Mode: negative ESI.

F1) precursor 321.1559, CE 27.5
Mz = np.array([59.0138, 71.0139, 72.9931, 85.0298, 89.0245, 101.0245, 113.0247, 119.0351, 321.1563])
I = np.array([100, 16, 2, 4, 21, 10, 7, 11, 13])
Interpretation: C14H25O8-; most likely C14H26O8 as [M-H]-. No structure assigned.
Fragment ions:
- 59.0138 C2H3O2-
- 71.0139 C3H3O2-
- 85.0298 C4H5O2-
- 89.0245 C3H5O3-
- 101.0245 C4H5O3-
- 113.0247 C5H5O3-
- 119.0351 C4H7O4-
- 321.1563 C14H25O8- (precursor)

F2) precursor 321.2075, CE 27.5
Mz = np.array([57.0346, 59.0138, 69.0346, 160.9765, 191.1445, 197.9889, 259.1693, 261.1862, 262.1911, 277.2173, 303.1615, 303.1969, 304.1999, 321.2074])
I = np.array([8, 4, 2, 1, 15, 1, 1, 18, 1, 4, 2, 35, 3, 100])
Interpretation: The ion is C19H29O4-.
Fragment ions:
- 57.0346 C3H5O-
- 59.0138 C2H3O2-
- 69.0346 C4H5O-
- 191.1445 C13H19O-
- 261.1862 C17H25O2- (C2H4O2 lost)
- 277.2173 C18H29O2- (CO2 lost)
- 303.1969 C19H27O3- (H2O lost)
- 321.2074 C19H29O4- (precursor)

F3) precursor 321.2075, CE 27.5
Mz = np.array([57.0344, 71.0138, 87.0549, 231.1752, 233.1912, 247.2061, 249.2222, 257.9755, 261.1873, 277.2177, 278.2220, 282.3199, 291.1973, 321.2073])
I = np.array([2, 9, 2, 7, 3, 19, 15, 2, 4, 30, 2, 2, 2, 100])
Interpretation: The ion is C19H29O4-.
Fragment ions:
- 57.0344 C3H5O-
- 71.0138 C3H3O2-
- 231.1752 C16H23O- (C3H6O3 lost)
- 233.1912 C16H25O- (C3H4O3 lost)
- 249.2222 C17H29O- (C2O3 lost)
- 261.1873 C17H25O2- (C2H4O2 lost)
- 277.2177 C18H29O2- (CO2 lost)
- 291.1973 C18H27O3- (CH2O lost)
- 321.2073 C19H29O4- (precursor)

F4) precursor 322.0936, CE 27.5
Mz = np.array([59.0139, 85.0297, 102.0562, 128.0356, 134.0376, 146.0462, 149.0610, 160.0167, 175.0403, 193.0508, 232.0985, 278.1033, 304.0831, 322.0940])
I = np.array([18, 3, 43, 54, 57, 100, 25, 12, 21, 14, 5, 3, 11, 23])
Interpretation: The ion is C15H16NO7-. Likely class: Carboxylic acids and derivatives.
Fragment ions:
- 59.0139 C2H3O2-
- 102.0562 C4H8NO2-
- 128.0356 C5H6NO3-
- 134.0376 C8H6O2-•
- 146.0462 C5H8NO4-
- 149.0610 C9H9O2-
- 175.0403 C10H7O3-
- 193.0508 C10H9O4-
- 232.0985 C13H14NO3- (C2H2O4 lost)
- 304.0831 C15H14NO6- (H2O lost)
- 322.0940 C15H16NO7- (precursor)

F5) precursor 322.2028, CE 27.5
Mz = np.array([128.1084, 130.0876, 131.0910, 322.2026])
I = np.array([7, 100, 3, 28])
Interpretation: C18H28NO4-; most likely C18H29NO4 as [M-H]-. No structure assigned. Likely class: Carboxylic acids and derivatives.
Possible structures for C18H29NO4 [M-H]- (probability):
- JA-L-Ile, CCC=CCC1C(=O)CCC1CC(=O)NC(C(=O)O)C(C)CC, p=0.30
- CCC=CCC1C(=O)CCC1CC(=O)NC(CC(C)C)C(=O)O, p=0.13
- not listed, p=0.57
Fragment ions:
- 128.1084 C7H14NO-
- 130.0876 C6H12NO2-
- 322.2026 C18H28NO4- (precursor)

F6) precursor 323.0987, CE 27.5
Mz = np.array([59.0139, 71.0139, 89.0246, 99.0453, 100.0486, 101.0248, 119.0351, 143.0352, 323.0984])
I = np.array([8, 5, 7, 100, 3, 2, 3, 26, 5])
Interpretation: The ion is C12H19O10-. Likely class: Fatty Acyls.
Fragment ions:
- 59.0139 C2H3O2-
- 71.0139 C3H3O2-
- 89.0246 C3H5O3-
- 99.0453 C5H7O2-
- 143.0352 C6H7O4-
- 323.0984 C12H19O10- (precursor)

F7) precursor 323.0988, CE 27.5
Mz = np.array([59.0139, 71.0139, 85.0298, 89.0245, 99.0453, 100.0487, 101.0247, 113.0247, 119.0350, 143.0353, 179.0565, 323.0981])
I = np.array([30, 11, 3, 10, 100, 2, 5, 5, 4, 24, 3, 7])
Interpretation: C12H19O10-; most likely C12H20O10 as [M-H]-. No structure assigned. Likely class: Fatty Acyls.
Fragment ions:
- 59.0139 C2H3O2-
- 71.0139 C3H3O2-
- 89.0245 C3H5O3-
- 99.0453 C5H7O2-
- 101.0247 C4H5O3-
- 113.0247 C5H5O3-
- 119.0350 C4H7O4-
- 143.0353 C6H7O4-
- 323.0981 C12H19O10- (precursor)

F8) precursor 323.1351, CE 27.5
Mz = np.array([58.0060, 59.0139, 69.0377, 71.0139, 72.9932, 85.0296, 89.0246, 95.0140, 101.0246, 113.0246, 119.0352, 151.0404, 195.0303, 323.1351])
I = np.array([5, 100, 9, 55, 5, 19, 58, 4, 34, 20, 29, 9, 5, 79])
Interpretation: The ion is C13H23O9-.
Fragment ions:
- 59.0139 C2H3O2-
- 71.0139 C3H3O2-
- 72.9932 C2HO3-
- 85.0296 C4H5O2-
- 89.0246 C3H5O3-
- 95.0140 C5H3O2-
- 101.0246 C4H5O3-
- 113.0246 C5H5O3-
- 119.0352 C4H7O4-
- 151.0404 C8H7O3-
- 323.1351 C13H23O9- (precursor)

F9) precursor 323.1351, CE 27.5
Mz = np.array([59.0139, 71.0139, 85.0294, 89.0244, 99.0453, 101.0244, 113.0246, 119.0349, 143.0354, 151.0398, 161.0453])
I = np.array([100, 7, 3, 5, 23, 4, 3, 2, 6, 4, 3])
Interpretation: The ion is C13H23O9-.
Fragment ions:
- 59.0139 C2H3O2-
- 71.0139 C3H3O2-
- 89.0244 C3H5O3-
- 99.0453 C5H7O2-
- 101.0244 C4H5O3-
- 143.0354 C6H7O4-

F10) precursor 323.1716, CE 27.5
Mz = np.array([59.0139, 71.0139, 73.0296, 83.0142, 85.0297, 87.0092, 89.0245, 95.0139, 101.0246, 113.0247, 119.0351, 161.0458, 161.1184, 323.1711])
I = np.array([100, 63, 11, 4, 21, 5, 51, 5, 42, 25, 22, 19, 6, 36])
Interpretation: The ion is C14H27O8-. Likely class: Fatty Acyls.
Fragment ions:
- 59.0139 C2H3O2-
- 71.0139 C3H3O2-
- 73.0296 C3H5O2-
- 83.0142 C4H3O2-
- 85.0297 C4H5O2-
- 87.0092 C3H3O3-
- 89.0245 C3H5O3-
- 95.0139 C5H3O2-
- 101.0246 C4H5O3-
- 113.0247 C5H5O3-
- 119.0351 C4H7O4-
- 161.0458 C6H9O5-
- 161.1184 C8H17O3-
- 323.1711 C14H27O8- (precursor)

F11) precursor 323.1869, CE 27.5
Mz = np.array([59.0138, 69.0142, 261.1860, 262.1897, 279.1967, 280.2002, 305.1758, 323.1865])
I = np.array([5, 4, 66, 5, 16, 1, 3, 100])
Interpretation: C18H27O5-; most likely C18H28O5 as [M-H]-. No structure assigned.
Possible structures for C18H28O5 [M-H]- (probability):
- CC(CCC(=O)O)C1CCC2C(CCC(=O)O)C(=O)CCC12C, p=0.08
- Hynapene A, CC1CC(C)C2C(C1)C(O)C(O)C(C)C2(O)C=CC=CC(=O)O, p=0.05
- not listed, p=0.87
Fragment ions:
- 59.0138 C2H3O2-
- 261.1860 C17H25O2- (CH2O3 lost)
- 279.1967 C17H27O3- (CO2 lost)
- 305.1758 C18H25O4- (H2O lost)
- 323.1865 C18H27O5- (precursor)

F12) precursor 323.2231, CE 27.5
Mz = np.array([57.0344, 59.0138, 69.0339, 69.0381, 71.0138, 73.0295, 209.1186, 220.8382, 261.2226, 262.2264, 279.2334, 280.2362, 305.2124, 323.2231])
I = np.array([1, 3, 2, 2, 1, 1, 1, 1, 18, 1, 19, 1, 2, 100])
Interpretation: C19H31O4-; most likely C19H32O4 as [M-H]-. No structure assigned.
Fragment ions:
- 57.0344 C3H5O-
- 59.0138 C2H3O2-
- 69.0339 C4H5O-
- 73.0295 C3H5O2-
- 261.2226 C18H29O- (CH2O3 lost)
- 279.2334 C18H31O2- (CO2 lost)
- 305.2124 C19H29O3- (H2O lost)
- 323.2231 C19H31O4- (precursor)

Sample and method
Organism listed for the study: Platycodon grandiflorus
Mass spectrometer: Q Exactive
Dataset: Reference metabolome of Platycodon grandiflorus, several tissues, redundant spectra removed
